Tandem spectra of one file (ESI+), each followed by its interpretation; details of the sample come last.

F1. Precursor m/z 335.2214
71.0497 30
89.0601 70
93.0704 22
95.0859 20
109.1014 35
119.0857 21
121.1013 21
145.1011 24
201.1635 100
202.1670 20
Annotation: Likely formula C20H30O4 ([M+H]+, ion C20H31O4+). Observed at 7.5 min.
Candidates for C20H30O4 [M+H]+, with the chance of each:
- 8% CC(C)C1(O)C=C2C(=O)CC3C(C)(C(=O)O)CCCC3(C)C2CC1
- 4% CC1(C(=O)O)CCCC2(C)C3CC4OC(C)(C)C4(O)C=C3CCC12
- 88% other
Assigned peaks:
- 71.0497 C4H7O+
- 93.0704 C7H9+
- 95.0859 C7H11+
- 109.1014 C8H13+
- 119.0857 C9H11+
- 201.1635 C15H21+ (C5H10O4 lost)

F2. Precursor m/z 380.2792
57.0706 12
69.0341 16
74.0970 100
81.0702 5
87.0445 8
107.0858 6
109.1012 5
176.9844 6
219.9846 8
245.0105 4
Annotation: The ion is C22H38NO4+. Observed at 7.5 min.
Assigned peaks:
- 57.0706 C4H9+
- 69.0341 C4H5O+
- 74.0970 C4H12N+
- 81.0702 C6H9+
- 87.0445 C4H7O2+
- 107.0858 C8H11+
- 109.1012 C8H13+

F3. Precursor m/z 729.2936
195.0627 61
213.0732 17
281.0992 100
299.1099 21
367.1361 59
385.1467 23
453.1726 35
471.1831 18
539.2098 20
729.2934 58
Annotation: Likely formula C32H50O17 ([M+Na]+, ion C32H50NaO17+). Likely class: Carboxylic acids and derivatives. Observed at 7.5 min.
Candidates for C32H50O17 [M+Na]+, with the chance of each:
- 23% CC(O)CC(=O)OC(C)CC(=O)OC(C)CC(=O)OC(C)CC(=O)OC(C)CC(=O)OC(C)CC(=O)OC(C)CC(=O)OC(C)CC(=O)O (in silico)
- 77% other
Assigned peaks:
- 195.0627 C8H12NaO4+
- 213.0732 C8H14NaO5+
- 281.0992 C12H18NaO6+
- 299.1099 C12H20NaO7+
- 367.1361 C16H24NaO8+
- 385.1467 C16H26NaO9+
- 453.1726 C20H30NaO10+
- 471.1831 C20H32NaO11+
- 539.2098 C24H36NaO12+ (C8H14O5 lost)
- 729.2934 C32H50NaO17+ (precursor)

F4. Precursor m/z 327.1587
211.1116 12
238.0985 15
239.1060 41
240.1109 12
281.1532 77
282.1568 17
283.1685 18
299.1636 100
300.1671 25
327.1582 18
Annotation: The ion is C20H23O4+. Observed at 7.5 min.
Candidates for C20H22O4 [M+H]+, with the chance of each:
- 24% triptonolide, CC(C)c1ccc2c(c1O)C(=O)CC1C3=C(CCC21C)C(=O)OC3
- 11% CC(C)C1=CC2=CC3OC(=O)C4(C)CCC=C(C2=C(O)C1=O)C34C
- 9% CC(C)c1cc2c(cc1O)C1(C)CCCC3(C)C(=O)OC(=C31)C2=O
- 5% Triptoquinonide, CC(C)C1=CC(=O)C2=C(CCC3C4=C(CCC23C)C(=O)OC4)C1=O
- 51% other
Assigned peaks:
- 211.1116 C15H15O+ (C5H8O3 lost)
- 238.0985 C16H14O2+•
- 239.1060 C16H15O2+ (C4H8O2 lost)
- 281.1532 C19H21O2+ (CH2O2 lost)
- 283.1685 C19H23O2+ (CO2 lost)
- 299.1636 C19H23O3+ (CO lost)
- 327.1582 C20H23O4+ (precursor)

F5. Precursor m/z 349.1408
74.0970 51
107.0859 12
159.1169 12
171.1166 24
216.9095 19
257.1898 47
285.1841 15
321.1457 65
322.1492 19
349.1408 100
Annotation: The ion is C20H22NaO4+. This ion alone may not settle the call. Observed at 7.5 min.
Assigned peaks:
- 107.0859 C8H11+
- 321.1457 C19H22NaO3+ (CO lost)
- 349.1408 C20H22NaO4+ (precursor)

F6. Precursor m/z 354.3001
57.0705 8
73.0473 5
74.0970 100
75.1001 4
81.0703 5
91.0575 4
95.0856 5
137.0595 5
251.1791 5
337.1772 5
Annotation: The ion is C21H40NO3+. Observed at 7.6 min.
Assigned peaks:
- 57.0705 C4H9+
- 81.0703 C6H9+
- 95.0856 C7H11+
- 137.0595 C8H9O2+

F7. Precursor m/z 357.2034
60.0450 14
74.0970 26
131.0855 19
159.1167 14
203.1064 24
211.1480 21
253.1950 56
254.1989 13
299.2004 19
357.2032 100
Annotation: Likely formula C20H30O4 ([M+Na]+, ion C20H30NaO4+). Observed at 7.6 min.
Assigned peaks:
- 203.1064 C13H15O2+ (C7H15NaO2 lost)
- 211.1480 C16H19+ (C4H11NaO4 lost)
- 253.1950 C19H25+ (CH5NaO4 lost)
- 299.2004 C20H27O2+ (H3NaO2 lost)
- 357.2032 C20H30NaO4+ (precursor)

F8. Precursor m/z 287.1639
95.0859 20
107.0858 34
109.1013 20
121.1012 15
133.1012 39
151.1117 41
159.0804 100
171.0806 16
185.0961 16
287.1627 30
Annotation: The ion is C18H23O3+. Likely class: Prenol lipids. Observed at 7.6 min.
Assigned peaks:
- 95.0859 C7H11+ (C11H12O3 lost)
- 107.0858 C8H11+ (C10H12O3 lost)
- 109.1013 C8H13+ (C10H10O3 lost)
- 151.1117 C10H15O+ (C8H8O2 lost)
- 159.0804 C11H11O+ (C7H12O2 lost)
- 171.0806 C12H11O+ (C6H12O2 lost)
- 185.0961 C13H13O+ (C5H10O2 lost)
- 287.1627 C18H23O3+ (precursor)

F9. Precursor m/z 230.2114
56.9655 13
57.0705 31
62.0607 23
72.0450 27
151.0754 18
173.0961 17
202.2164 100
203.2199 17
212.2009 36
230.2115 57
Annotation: The ion is C13H28NO2+. Observed at 7.6 min.
Assigned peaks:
- 57.0705 C4H9+ (C9H19NO2 lost)
- 62.0607 C2H8NO+ (C11H20O lost)
- 72.0450 C3H6NO+ (C10H22O lost)
- 202.2164 C12H28NO+ (CO lost)
- 212.2009 C13H26NO+ (H2O lost)
- 230.2115 C13H28NO2+ (precursor)

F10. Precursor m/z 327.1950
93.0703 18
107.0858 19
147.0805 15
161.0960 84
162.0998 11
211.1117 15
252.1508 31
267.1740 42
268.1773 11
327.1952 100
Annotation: The ion is C21H27O3+. Observed at 7.7 min.
Assigned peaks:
- 93.0703 C7H9+
- 107.0858 C8H11+
- 147.0805 C10H11O+ (C11H16O2 lost)
- 161.0960 C11H13O+ (C10H14O2 lost)
- 211.1117 C15H15O+ (C6H12O2 lost)
- 252.1508 C18H20O+•
- 267.1740 C19H23O+ (C2H4O2 lost)
- 327.1952 C21H27O3+ (precursor)

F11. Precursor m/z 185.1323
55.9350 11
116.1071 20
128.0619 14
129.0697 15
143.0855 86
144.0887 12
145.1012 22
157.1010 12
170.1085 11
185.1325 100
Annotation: The ion is C14H17+. Observed at 7.7 min.
Assigned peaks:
- 128.0619 C10H8+•
- 129.0697 C10H9+ (C4H8 lost)
- 143.0855 C11H11+ (C3H6 lost)
- 157.1010 C12H13+ (C2H4 lost)
- 170.1085 C13H14+•
- 185.1325 C14H17+ (precursor)

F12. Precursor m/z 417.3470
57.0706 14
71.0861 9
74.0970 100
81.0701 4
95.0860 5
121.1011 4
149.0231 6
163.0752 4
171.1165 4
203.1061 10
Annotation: Unassigned. Observed at 7.7 min.

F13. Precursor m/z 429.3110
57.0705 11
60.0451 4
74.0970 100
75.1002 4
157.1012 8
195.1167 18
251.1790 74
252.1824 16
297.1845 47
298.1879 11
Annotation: No confident match or formula. Observed at 7.7 min.

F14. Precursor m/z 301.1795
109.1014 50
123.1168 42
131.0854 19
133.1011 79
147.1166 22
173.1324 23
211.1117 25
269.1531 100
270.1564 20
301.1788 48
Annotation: The ion is C19H25O3+. Observed at 7.7 min.
Assigned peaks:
- 109.1014 C8H13+ (C11H12O3 lost)
- 123.1168 C9H15+ (C10H10O3 lost)
- 211.1117 C15H15O+ (C4H10O2 lost)
- 269.1531 C18H21O2+ (CH4O lost)
- 301.1788 C19H25O3+ (precursor)

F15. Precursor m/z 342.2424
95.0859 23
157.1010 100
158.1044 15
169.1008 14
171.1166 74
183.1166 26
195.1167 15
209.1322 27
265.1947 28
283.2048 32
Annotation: The ion is C22H32NO2+. Likely class: Prenol lipids. Observed at 7.8 min.
Assigned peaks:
- 95.0859 C7H11+
- 157.1010 C12H13+ (C10H19NO2 lost)
- 169.1008 C13H13+ (C9H19NO2 lost)
- 183.1166 C14H15+ (C8H17NO2 lost)
- 195.1167 C15H15+ (C7H17NO2 lost)
- 209.1322 C16H17+ (C6H15NO2 lost)
- 265.1947 C20H25+ (C2H7NO2 lost)

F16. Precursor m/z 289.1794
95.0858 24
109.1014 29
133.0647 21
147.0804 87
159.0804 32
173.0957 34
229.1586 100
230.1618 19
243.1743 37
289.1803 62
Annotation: The ion is C18H25O3+. Observed at 7.8 min.
Assigned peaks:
- 95.0858 C7H11+ (C11H14O3 lost)
- 109.1014 C8H13+ (C10H12O3 lost)
- 133.0647 C9H9O+ (C9H16O2 lost)
- 147.0804 C10H11O+ (C8H14O2 lost)
- 159.0804 C11H11O+ (C7H14O2 lost)
- 173.0957 C12H13O+ (C6H12O2 lost)
- 229.1586 C16H21O+ (C2H4O2 lost)
- 243.1743 C17H23O+ (CH2O2 lost)
- 289.1803 C18H25O3+ (precursor)

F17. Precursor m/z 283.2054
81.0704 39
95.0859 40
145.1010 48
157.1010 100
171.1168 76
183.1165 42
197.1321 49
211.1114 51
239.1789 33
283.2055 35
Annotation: The ion is C20H27O+. Co-elutes with F15, which gives this ion as a fragment: possibly formed in the source. Observed at 7.8 min.
Assigned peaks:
- 81.0704 C6H9+
- 95.0859 C7H11+ (C13H16O lost)
- 157.1010 C12H13+ (C8H14O lost)
- 183.1165 C14H15+ (C6H12O lost)
- 197.1321 C15H17+ (C5H10O lost)
- 211.1114 C15H15O+ (C5H12 lost)
- 239.1789 C18H23+ (C2H4O lost)
- 283.2055 C20H27O+ (precursor)

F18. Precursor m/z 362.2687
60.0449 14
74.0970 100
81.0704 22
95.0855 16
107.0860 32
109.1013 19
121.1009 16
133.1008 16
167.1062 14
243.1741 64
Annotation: The ion is C22H36NO3+. Observed at 7.8 min.
Assigned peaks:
- 60.0449 C2H6NO+
- 74.0970 C4H12N+
- 81.0704 C6H9+
- 95.0855 C7H11+
- 107.0860 C8H11+
- 109.1013 C8H13+
- 167.1062 C10H15O2+ (C12H21NO lost)
- 243.1741 C17H23O+ (C5H13NO2 lost)

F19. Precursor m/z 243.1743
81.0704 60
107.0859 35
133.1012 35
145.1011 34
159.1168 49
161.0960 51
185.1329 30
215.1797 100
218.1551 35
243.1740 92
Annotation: The ion is C17H23O+. Co-elutes with F16, which gives this ion as a fragment: possibly formed in the source. Observed at 7.8 min.
Assigned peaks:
- 81.0704 C6H9+ (C11H14O lost)
- 107.0859 C8H11+ (C9H12O lost)
- 161.0960 C11H13O+ (C6H10 lost)
- 185.1329 C14H17+ (C3H6O lost)
- 215.1797 C16H23+ (CO lost)
- 243.1740 C17H23O+ (precursor)

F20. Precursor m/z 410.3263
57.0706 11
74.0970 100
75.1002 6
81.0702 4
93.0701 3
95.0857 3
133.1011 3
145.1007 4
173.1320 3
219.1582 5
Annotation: The ion is C24H44NO4+. Observed at 7.8 min.
Assigned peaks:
- 57.0706 C4H9+
- 81.0702 C6H9+
- 219.1582 C11H23O4+ (C13H21N lost)

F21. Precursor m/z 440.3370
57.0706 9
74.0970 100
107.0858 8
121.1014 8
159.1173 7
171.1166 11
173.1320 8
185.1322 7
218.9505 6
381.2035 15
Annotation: The ion is C25H46NO5+. Observed at 7.8 min.
Assigned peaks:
- 57.0706 C4H9+
- 107.0858 C8H11+
- 185.1322 C14H17+

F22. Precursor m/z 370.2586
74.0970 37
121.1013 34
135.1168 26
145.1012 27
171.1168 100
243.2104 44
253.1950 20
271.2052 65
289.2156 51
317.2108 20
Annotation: The ion is C20H36NO5+. Observed at 7.9 min.
Assigned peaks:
- 243.2104 C18H27+ (C2H9NO5 lost)
- 253.1950 C19H25+ (CH11NO5 lost)
- 271.2052 C19H27O+ (CH9NO4 lost)
- 289.2156 C19H29O2+ (CH7NO3 lost)
- 317.2108 C20H29O3+ (2 H2O + NH3 lost)

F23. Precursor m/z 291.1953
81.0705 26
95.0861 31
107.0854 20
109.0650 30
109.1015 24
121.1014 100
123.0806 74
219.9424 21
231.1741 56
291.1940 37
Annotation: Likely formula C18H26O3 ([M+H]+, ion C18H27O3+). Observed at 7.9 min.
Candidates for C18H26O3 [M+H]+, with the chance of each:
- 28% COC(=O)C1(C)CCCC2(C)C3CCC(=O)C=C3CCC12
- 6% COC(=O)C1(C)CCCC2(C)C3=CC(=O)CCC3CCC12
- 5% C=C1CCC2C(C(=O)OC)CCCC2(C)C1C=CC(C)=O
- 61% other
Assigned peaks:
- 81.0705 C6H9+
- 95.0861 C7H11+ (C11H16O3 lost)
- 107.0854 C8H11+ (C10H16O3 lost)
- 109.0650 C7H9O+ (C11H18O2 lost)
- 109.1015 C8H13+ (C10H14O3 lost)
- 123.0806 C8H11O+ (C10H16O2 lost)
- 231.1741 C16H23O+ (C2H4O2 lost)
- 291.1940 C18H27O3+ (precursor)

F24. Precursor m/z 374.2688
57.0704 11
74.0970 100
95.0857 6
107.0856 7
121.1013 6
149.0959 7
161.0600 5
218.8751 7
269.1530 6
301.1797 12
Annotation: The ion is C23H36NO3+. Observed at 7.9 min.
Assigned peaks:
- 57.0704 C4H9+
- 74.0970 C4H12N+
- 95.0857 C7H11+
- 107.0856 C8H11+
- 149.0959 C10H13O+
- 161.0600 C10H9O2+
- 301.1797 C19H25O3+ (C4H11N lost)

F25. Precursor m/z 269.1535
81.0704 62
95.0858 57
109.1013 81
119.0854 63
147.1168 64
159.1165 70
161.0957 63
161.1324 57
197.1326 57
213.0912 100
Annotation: Tentative composition C18H21O2+. Observed at 7.9 min.
Assigned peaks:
- 81.0704 C6H9+ (C12H12O2 lost)
- 95.0858 C7H11+ (C11H10O2 lost)
- 109.1013 C8H13+ (C10H8O2 lost)
- 119.0854 C9H11+ (C9H10O2 lost)
- 161.0957 C11H13O+ (C7H8O lost)
- 161.1324 C12H17+ (C6H4O2 lost)
- 197.1326 C15H17+ (C3H4O2 lost)
- 213.0912 C14H13O2+ (C4H8 lost)

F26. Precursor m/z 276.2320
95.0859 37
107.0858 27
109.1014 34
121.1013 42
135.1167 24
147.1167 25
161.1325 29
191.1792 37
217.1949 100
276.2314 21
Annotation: Tentative composition C18H30NO+. Observed at 7.9 min.
Assigned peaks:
- 95.0859 C7H11+ (C11H19NO lost)
- 107.0858 C8H11+ (C10H19NO lost)
- 109.1014 C8H13+ (C10H17NO lost)
- 161.1325 C12H17+ (C6H13NO lost)
- 191.1792 C14H23+ (C4H7NO lost)
- 217.1949 C16H25+ (C2H5NO lost)
- 276.2314 C18H30NO+ (precursor)

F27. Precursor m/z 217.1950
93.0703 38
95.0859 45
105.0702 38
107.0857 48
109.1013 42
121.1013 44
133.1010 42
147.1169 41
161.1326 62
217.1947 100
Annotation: The ion is C16H25+. Observed at 8.0 min.
Assigned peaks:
- 93.0703 C7H9+ (C9H16 lost)
- 95.0859 C7H11+ (C9H14 lost)
- 105.0702 C8H9+ (C8H16 lost)
- 107.0857 C8H11+ (C8H14 lost)
- 109.1013 C8H13+ (C8H12 lost)
- 161.1326 C12H17+ (C4H8 lost)
- 217.1947 C16H25+ (precursor)

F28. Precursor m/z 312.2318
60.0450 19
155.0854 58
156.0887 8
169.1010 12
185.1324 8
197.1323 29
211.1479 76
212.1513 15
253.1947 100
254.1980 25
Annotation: The ion is C21H30NO+. Observed at 8.0 min.
Assigned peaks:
- 60.0450 C2H6NO+
- 155.0854 C12H11+ (C9H19NO lost)
- 169.1010 C13H13+ (C8H17NO lost)
- 185.1324 C14H17+ (C7H13NO lost)
- 197.1323 C15H17+ (C6H13NO lost)
- 211.1479 C16H19+ (C5H11NO lost)
- 253.1947 C19H25+ (C2H5NO lost)

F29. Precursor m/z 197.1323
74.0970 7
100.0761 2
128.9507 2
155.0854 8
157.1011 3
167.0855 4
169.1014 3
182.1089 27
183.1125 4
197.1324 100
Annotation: The ion is C15H17+. Observed at 8.0 min.
Assigned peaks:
- 155.0854 C12H11+ (C3H6 lost)
- 157.1011 C12H13+ (C3H4 lost)
- 167.0855 C13H11+ (C2H6 lost)
- 169.1014 C13H13+ (C2H4 lost)
- 182.1089 C14H14+•
- 197.1324 C15H17+ (precursor)

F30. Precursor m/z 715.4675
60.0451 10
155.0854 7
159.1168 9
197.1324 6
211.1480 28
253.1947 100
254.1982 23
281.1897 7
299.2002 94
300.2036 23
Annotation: The ion is C44H63N2O6+. Observed at 8.0 min.
Candidates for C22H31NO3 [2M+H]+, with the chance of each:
- 21% CC(=O)NC1CC2C(C)(C(=O)O)CCCC2(C)c2ccc(C(C)C)cc21 (in silico)
- 79% other
Assigned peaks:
- 60.0451 C2H6NO+
- 155.0854 C12H11+
- 197.1324 C15H17+
- 211.1480 C16H19+
- 253.1947 C19H25+
- 281.1897 C20H25O+
- 299.2002 C20H27O2+

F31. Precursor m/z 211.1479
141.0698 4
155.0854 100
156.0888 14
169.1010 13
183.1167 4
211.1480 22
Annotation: The ion is C16H19+. Observed at 8.0 min.
Assigned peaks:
- 141.0698 C11H9+ (C5H10 lost)
- 155.0854 C12H11+ (C4H8 lost)
- 169.1010 C13H13+ (C3H6 lost)
- 211.1480 C16H19+ (precursor)

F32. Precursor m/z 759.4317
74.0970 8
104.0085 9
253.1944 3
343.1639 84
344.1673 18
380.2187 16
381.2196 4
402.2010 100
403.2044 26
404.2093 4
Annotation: Unassigned. Observed at 8.0 min.

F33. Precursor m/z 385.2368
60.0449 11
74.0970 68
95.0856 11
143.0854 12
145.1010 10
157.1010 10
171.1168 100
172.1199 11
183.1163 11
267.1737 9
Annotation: The ion is C24H33O4+. Likely class: Prenol lipids. Observed at 8.0 min.
Assigned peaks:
- 95.0856 C7H11+
- 143.0854 C11H11+
- 157.1010 C12H13+
- 183.1163 C14H15+
- 267.1737 C19H23O+ (C5H10O3 lost)

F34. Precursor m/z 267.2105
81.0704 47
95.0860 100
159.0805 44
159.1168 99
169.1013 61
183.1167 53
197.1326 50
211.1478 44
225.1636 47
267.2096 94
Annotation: The ion is C20H27+. Observed at 8.1 min.
Assigned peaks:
- 81.0704 C6H9+ (C14H18 lost)
- 95.0860 C7H11+ (C13H16 lost)
- 169.1013 C13H13+ (C7H14 lost)
- 183.1167 C14H15+ (C6H12 lost)
- 197.1326 C15H17+ (C5H10 lost)
- 211.1478 C16H19+ (C4H8 lost)
- 225.1636 C17H21+ (C3H6 lost)
- 267.2096 C20H27+ (precursor)

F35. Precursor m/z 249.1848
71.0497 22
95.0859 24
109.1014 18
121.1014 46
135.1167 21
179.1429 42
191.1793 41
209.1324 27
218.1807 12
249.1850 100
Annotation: The ion is C16H25O2+. Observed at 8.1 min.
Assigned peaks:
- 71.0497 C4H7O+ (C12H18O lost)
- 95.0859 C7H11+ (C9H14O2 lost)
- 109.1014 C8H13+ (C8H12O2 lost)
- 179.1429 C12H19O+ (C4H6O lost)
- 191.1793 C14H23+ (C2H2O2 lost)
- 249.1850 C16H25O2+ (precursor)

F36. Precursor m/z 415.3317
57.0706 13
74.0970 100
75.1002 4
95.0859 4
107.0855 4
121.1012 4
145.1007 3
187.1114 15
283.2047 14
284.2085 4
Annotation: Unknown. Observed at 8.1 min.

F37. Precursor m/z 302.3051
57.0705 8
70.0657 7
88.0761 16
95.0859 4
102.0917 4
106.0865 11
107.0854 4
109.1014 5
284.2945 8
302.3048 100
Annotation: The ion is C18H40NO2+. Observed at 8.1 min.
Assigned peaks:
- 57.0705 C4H9+
- 95.0859 C7H11+
- 107.0854 C8H11+ (C10H29NO2 lost)
- 109.1014 C8H13+ (C10H27NO2 lost)
- 284.2945 C18H38NO+ (H2O lost)
- 302.3048 C18H40NO2+ (precursor)

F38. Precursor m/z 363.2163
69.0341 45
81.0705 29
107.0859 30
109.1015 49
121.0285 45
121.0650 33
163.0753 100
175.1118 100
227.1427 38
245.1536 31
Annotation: Likely formula C21H30O5 ([M+H]+, ion C21H31O5+). Observed at 8.1 min.
Assigned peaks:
- 69.0341 C4H5O+
- 81.0705 C6H9+
- 107.0859 C8H11+
- 109.1015 C8H13+
- 121.0285 C7H5O2+
- 121.0650 C8H9O+
- 163.0753 C10H11O2+
- 175.1118 C12H15O+ (C9H16O4 lost)
- 227.1427 C16H19O+ (C5H12O4 lost)
- 245.1536 C16H21O2+ (C5H10O3 lost)

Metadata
Source given for the study: environmental samples
Acquired on: Q Exactive HF
Study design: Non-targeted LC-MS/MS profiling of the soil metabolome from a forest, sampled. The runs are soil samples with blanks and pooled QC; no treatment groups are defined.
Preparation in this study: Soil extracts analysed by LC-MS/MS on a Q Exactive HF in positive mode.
Material: forest soil
Setting: forest
Method: positive mode LC-MS/MS, Q Exactive HF
Title: Tuebingen Forest Soil Meta-Metabolome
